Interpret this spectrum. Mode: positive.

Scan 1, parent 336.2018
over 20%	301.1648 [C15H25O6+ loss of H2O + NH3] 293.1606 [C13H25O7+ loss of C2H5N] 283.1541 [C15H23O5+ loss of 2 H2O + NH3] 227.1277 [C12H19O4+] 191.1068 [C12H15O2+] 181.1223 [C11H17O2+] 176.0708 [C10H10NO2+] 163.1116 [C11H15O+] 137.0458 [C4H9O5+] 111.0443 [C6H7O2+] 95.0498 [C6H7O+]
up to 20%	284.1577 209.1169 [C12H17O3+] 189.1122 [C9H17O4+] 153.1275 [C10H17O+] 125.0961 [C8H13O+] 120.0810 99.0444 [C5H7O2+]
Interpretation: Composition C15H30NO7+; not identified further. Confidence 1.00. Retention time: 3.1 min.

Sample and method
Source: Homo sapiens
Instrument: Q Exactive
Study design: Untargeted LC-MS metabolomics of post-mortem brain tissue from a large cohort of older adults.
This injection: material: brain tissue
Project: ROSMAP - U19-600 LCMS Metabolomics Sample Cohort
Tags: brain
